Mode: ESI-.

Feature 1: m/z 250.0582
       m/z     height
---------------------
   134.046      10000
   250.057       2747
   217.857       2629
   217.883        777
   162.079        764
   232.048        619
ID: C9H8N5O4-; most likely C9H9N5O4 as [M-H]-. No structure assigned. RT 3.7 min. Energy setting: 40.
Peak formulas, by exact mass: m/z 250.057 C9H8N5O4- precursor | m/z 134.046 C5H4N5- (C4H4O4 lost)
Candidates for C9H9N5O4 [M-H]-, with the chance of each: 2-(9H-purin-6-ylamino)butanedioic acid, O=C(O)CC(Nc1ncnc2[nH]cnc12)C(=O)O, p=0.38 | 2-(6-aminopurin-9-yl)butanedioic acid, Nc1ncnc2c1ncn2C(CC(=O)O)C(=O)O, p=0.14 | other, p=0.48

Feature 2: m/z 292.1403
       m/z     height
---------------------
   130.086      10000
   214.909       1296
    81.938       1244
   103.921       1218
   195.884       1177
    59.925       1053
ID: Ion formula C12H22NO7-; adduct and structure open. RT 3.8 min. Energy setting: 40.
Peak formulas, by exact mass: m/z 130.086 C6H12NO2- (C6H10O5 lost)
Candidates for C12H23NO7 [M-H]-, with the chance of each: CC(C)CC(N)C(=O)OC1C(O)C(O)OC(CO)C1O, p=0.11 | CC(C)CC(N)C(=O)OCC1OC(O)C(O)C(O)C1O, p=0.04 | other, p=0.85

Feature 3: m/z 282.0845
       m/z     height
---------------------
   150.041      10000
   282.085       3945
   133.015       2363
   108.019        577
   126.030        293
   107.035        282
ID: [M-H]-, C10H13N5O5, N=c1nc(O)c2ncn(C3OC(CO)C(O)C3O)c2[nH]1, Guanosine [level 2] A positional isomer or stereoisomer could give the same spectrum. Class: Purine nucleosides. RT 4.0 min. Energy setting: 40.
Peak formulas, by exact mass: m/z 282.085 C10H12N5O5- precursor | m/z 150.041 C5H4N5O- (C5H8O4 lost) | m/z 126.030 C4H4N3O2- (C6H8N2O3 lost) | m/z 108.019 C4H2N3O- (C6H10N2O4 lost)

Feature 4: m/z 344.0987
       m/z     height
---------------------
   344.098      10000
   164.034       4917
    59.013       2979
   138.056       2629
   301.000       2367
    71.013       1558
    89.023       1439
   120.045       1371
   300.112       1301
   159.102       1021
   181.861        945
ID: C14H18NO9-; most likely C14H19NO9 as [M-H]-. No structure assigned. RT 4.6 min. Energy setting: 40.
Peak formulas, by exact mass: m/z 344.098 C14H18NO9- precursor | m/z 164.034 C8H6NO3- (C6H12O6 lost) | m/z 159.102 C8H15O3- (C6H3NO6 lost) | m/z 120.045 C7H6NO- | m/z 89.023 C3H5O3- | m/z 71.013 C3H3O2- | m/z 59.013 C2H3O2-
Candidates for C14H19NO9 [M-H]-, with the chance of each: Cc1ncc(COC2OC(CO)C(O)C(O)C2O)c(C(=O)O)c1O (in silico), p=0.12 | other, p=0.88

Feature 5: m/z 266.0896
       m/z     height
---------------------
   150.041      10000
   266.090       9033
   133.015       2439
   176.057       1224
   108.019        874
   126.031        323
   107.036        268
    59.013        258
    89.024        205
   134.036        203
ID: Neutral formula C10H13N5O4 ([M-H]-); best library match 2'-Deoxyguanosine, SMILES N=c1nc(O)c2ncn(C3CC(O)C(CO)O3)c2[nH]1. (Purine nucleosides). RT 4.7 min. Energy setting: 40.
Peak formulas, by exact mass: m/z 266.090 C10H12N5O4- precursor | m/z 176.057 C7H6N5O- (C3H6O3 lost) | m/z 150.041 C5H4N5O- (C5H8O3 lost) | m/z 126.031 C4H4N3O2- (C6H8N2O2 lost) | m/z 108.019 C4H2N3O- (C6H10N2O3 lost) | m/z 107.036 C4H3N4- (C6H9NO4 lost) | m/z 59.013 C2H3O2-

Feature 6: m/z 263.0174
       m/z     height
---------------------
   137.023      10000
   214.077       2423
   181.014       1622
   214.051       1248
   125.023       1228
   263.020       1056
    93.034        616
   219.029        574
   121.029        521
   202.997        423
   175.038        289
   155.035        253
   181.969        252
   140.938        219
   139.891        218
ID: Ion formula C10H8NaO7-; adduct and structure open. Another ion of the same compound would help confirm this. RT 4.7 min. Energy setting: 40.
Peak formulas, by exact mass: m/z 181.014 C8H5O5- (C2H3NaO2 lost) | m/z 137.023 C7H5O3- (C3H3NaO4 lost) | m/z 125.023 C6H5O3- (C4H3NaO4 lost) | m/z 121.029 C7H5O2- (C3H3NaO5 lost) | m/z 93.034 C6H5O- (C4H3NaO6 lost)

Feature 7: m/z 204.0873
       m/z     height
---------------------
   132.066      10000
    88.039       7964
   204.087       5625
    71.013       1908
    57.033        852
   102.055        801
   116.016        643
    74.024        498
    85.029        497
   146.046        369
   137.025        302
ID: Ion formula C8H14NO5-; adduct and structure open. RT 4.7 min. Energy setting: 40.
Peak formulas, by exact mass: m/z 204.087 C8H14NO5- precursor | m/z 132.066 C5H10NO3- (C3H4O2 lost) | m/z 102.055 C4H8NO2- (C4H6O3 lost) | m/z 88.039 C3H6NO2- (C5H8O3 lost) | m/z 85.029 C4H5O2- (C4H9NO3 lost) | m/z 74.024 C2H4NO2- (C6H10O3 lost) | m/z 71.013 C3H3O2- (C5H11NO3 lost) | m/z 57.033 C3H5O- (C5H9NO4 lost)

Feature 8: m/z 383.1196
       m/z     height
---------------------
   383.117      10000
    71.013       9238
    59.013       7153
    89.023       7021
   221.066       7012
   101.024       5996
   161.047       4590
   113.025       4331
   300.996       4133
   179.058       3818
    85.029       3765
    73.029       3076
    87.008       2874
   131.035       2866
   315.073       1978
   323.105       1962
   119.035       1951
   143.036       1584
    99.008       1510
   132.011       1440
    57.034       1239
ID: Ion formula C14H23O12-; adduct and structure open. Likely class: Organooxygen compounds. RT 4.7 min. Energy setting: 40.
Peak formulas, by exact mass: m/z 383.117 C14H23O12- precursor | m/z 131.035 C5H7O4- | m/z 119.035 C4H7O4- | m/z 113.025 C5H5O3- | m/z 101.024 C4H5O3- | m/z 99.008 C4H3O3- | m/z 89.023 C3H5O3- | m/z 87.008 C3H3O3- | m/z 85.029 C4H5O2- | m/z 73.029 C3H5O2- | m/z 71.013 C3H3O2- | m/z 59.013 C2H3O2- | m/z 57.034 C3H5O-

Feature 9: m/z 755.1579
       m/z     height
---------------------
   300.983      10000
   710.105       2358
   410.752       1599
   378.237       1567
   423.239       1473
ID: The ion is best explained as C24H29F2N8O18-. RT 4.8 min. Energy setting: 40.
Peak formulas, by exact mass: m/z 710.105 C23H24F2N6O18-•

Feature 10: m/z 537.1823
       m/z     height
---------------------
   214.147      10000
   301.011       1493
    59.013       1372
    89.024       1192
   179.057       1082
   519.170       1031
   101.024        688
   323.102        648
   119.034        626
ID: Formula only (level 4): ion C22H24F3N8O5-; adduct uncertain. RT 4.8 min. Energy setting: 40.
Peak formulas, by exact mass: m/z 519.170 C22H22F3N8O4- (H2O lost) | m/z 119.034 C4H7O4- | m/z 101.024 C4H5O3- | m/z 89.024 C3H5O3- | m/z 59.013 C2H3O2-

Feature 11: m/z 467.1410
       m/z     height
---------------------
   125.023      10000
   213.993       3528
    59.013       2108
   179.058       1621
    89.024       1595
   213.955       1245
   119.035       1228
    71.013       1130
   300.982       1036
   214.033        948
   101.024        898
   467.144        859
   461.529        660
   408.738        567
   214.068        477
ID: Ion formula C18H27O14-; adduct and structure open. RT 4.8 min. Energy setting: 40.
Peak formulas, by exact mass: m/z 125.023 C6H5O3- | m/z 119.035 C4H7O4- | m/z 101.024 C4H5O3- | m/z 89.024 C3H5O3- | m/z 71.013 C3H3O2- | m/z 59.013 C2H3O2-

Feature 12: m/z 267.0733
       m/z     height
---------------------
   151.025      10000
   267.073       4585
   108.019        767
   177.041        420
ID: Ion formula C10H11N4O5-; adduct and structure open. Likely class: Purine nucleosides. RT 4.8 min. Energy setting: 40.
Peak formulas, by exact mass: m/z 267.073 C10H11N4O5- precursor | m/z 177.041 C7H5N4O2- (C3H6O3 lost) | m/z 151.025 C5H3N4O2- (C5H8O3 lost) | m/z 108.019 C4H2N3O- (C6H9NO4 lost)

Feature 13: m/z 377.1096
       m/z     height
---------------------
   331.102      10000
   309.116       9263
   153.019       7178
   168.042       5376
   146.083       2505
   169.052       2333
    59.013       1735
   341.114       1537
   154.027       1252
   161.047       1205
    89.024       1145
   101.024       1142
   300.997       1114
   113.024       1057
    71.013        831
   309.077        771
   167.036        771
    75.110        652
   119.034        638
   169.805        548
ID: Ion formula C15H21O11-; adduct and structure open. Likely class: Organooxygen compounds. RT 4.8 min. Energy setting: 40.
Peak formulas, by exact mass: m/z 331.102 C14H19O9- (CH2O2 lost) | m/z 168.042 C8H8O4-• | m/z 154.027 C7H6O4-• | m/z 153.019 C7H5O4- | m/z 119.034 C4H7O4- | m/z 113.024 C5H5O3- | m/z 101.024 C4H5O3- | m/z 89.024 C3H5O3- | m/z 71.013 C3H3O2- | m/z 59.013 C2H3O2-

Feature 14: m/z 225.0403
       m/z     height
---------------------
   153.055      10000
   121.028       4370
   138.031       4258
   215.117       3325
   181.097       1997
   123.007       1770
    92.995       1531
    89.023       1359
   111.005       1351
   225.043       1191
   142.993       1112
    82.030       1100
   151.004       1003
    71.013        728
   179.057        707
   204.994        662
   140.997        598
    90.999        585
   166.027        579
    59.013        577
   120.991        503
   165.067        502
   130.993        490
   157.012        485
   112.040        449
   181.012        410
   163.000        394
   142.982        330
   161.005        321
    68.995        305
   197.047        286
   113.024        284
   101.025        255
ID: Ion formula C10H9O6-; adduct and structure open. RT 4.9 min. Energy setting: 40.
Peak formulas, by exact mass: m/z 181.012 C8H5O5- (C2H4O lost) | m/z 157.012 C6H5O5- (C4H4O lost) | m/z 153.055 C8H9O3- (C2O3 lost) | m/z 138.031 C7H6O3-• | m/z 121.028 C7H5O2- (C3H4O4 lost) | m/z 89.023 C3H5O3- (C7H4O3 lost) | m/z 71.013 C3H3O2- (C7H6O4 lost) | m/z 59.013 C2H3O2- (C8H6O4 lost)

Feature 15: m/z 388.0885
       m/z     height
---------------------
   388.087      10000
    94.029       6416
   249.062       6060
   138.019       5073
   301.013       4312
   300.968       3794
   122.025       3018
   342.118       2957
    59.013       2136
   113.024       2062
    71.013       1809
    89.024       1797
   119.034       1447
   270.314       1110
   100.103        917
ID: C15H18NO11-; most likely C15H19NO11 as [M-H]-. No structure assigned. Likely class: Organooxygen compounds. RT 4.9 min. Energy setting: 40.
Peak formulas, by exact mass: m/z 388.087 C15H18NO11- precursor | m/z 249.062 C12H11NO5-• | m/z 138.019 C6H4NO3- | m/z 119.034 C4H7O4- | m/z 113.024 C5H5O3- | m/z 94.029 C5H4NO- | m/z 89.024 C3H5O3- | m/z 71.013 C3H3O2- | m/z 59.013 C2H3O2-
Candidates for C15H19NO11 [M-H]-, with the chance of each: O=C(OCC(O)COC1OC(C(=O)O)C(O)C(O)C1O)c1cccnc1O (in silico), p=0.11 | other, p=0.89

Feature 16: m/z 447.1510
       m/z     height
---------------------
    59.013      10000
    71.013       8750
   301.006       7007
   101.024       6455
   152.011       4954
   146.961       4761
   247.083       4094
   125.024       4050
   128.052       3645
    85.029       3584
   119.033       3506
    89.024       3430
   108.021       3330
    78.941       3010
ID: Ion formula C19H27O12-; adduct and structure open. RT 5.0 min. Energy setting: 40.
Peak formulas, by exact mass: m/z 152.011 C7H4O4-• | m/z 125.024 C6H5O3- | m/z 119.033 C4H7O4- | m/z 108.021 C6H4O2-• | m/z 101.024 C4H5O3- | m/z 89.024 C3H5O3- | m/z 85.029 C4H5O2- | m/z 71.013 C3H3O2- | m/z 59.013 C2H3O2-

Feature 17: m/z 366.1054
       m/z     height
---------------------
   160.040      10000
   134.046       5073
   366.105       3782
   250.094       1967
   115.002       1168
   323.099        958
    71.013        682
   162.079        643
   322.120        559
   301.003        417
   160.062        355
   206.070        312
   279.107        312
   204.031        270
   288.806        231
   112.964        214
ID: C14H16N5O7-; most likely C14H17N5O7 as [M-H]-. No structure assigned. Likely class: Purine nucleosides. RT 5.0 min. Energy setting: 40.
Peak formulas, by exact mass: m/z 366.105 C14H16N5O7- precursor | m/z 323.099 C13H15N4O6- (HNCO lost) | m/z 250.094 C12H14N2O4-• | m/z 160.040 C9H6NO2- | m/z 134.046 C5H4N5- | m/z 115.002 C4H3O4- | m/z 71.013 C3H3O2-
Candidates for C14H17N5O7 [M-H]-, with the chance of each: O=C(O)CC(Nc1ncnc2c1ncn2C1CC(O)C(CO)O1)C(=O)O (in silico), p=0.22 | other, p=0.78

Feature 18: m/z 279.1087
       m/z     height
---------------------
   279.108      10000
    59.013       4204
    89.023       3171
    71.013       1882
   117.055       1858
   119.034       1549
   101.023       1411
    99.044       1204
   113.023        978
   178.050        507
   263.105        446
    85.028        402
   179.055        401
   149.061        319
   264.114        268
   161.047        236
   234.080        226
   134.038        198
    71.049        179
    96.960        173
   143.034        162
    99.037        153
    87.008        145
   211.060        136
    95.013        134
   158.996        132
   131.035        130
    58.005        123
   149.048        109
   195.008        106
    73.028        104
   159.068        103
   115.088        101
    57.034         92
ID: Ion formula C11H19O8-; adduct and structure open. RT 5.0 min. Energy setting: 40.
Peak formulas, by exact mass: m/z 279.108 C11H19O8- precursor | m/z 179.055 C6H11O6- (C5H8O2 lost) | m/z 119.034 C4H7O4- (C7H12O4 lost) | m/z 117.055 C5H9O3- (C6H10O5 lost) | m/z 113.023 C5H5O3- (C6H14O5 lost) | m/z 101.023 C4H5O3- (C7H14O5 lost) | m/z 99.044 C5H7O2- (C6H12O6 lost) | m/z 89.023 C3H5O3- (C8H14O5 lost) | m/z 85.028 C4H5O2- (C7H14O6 lost) | m/z 71.049 C4H7O- | m/z 71.013 C3H3O2- | m/z 59.013 C2H3O2-

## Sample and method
Organism: Triticum aestivum
MS platform: Thermo Q Exactive HF-X Orbitrap
Preparation in this study: Grains (100 mg) ground in liquid nitrogen, extracted with 80% methanol, diluted to 53% methanol. Hypersil Gold C18 column, 12-min gradient, Q Exactive HF-X, positive and negative polarity.
Sample: material: grain; extract: 80% methanol; method: negative polarity, C18; strain: Zhoumai 22; cultivar: ZM22
Study: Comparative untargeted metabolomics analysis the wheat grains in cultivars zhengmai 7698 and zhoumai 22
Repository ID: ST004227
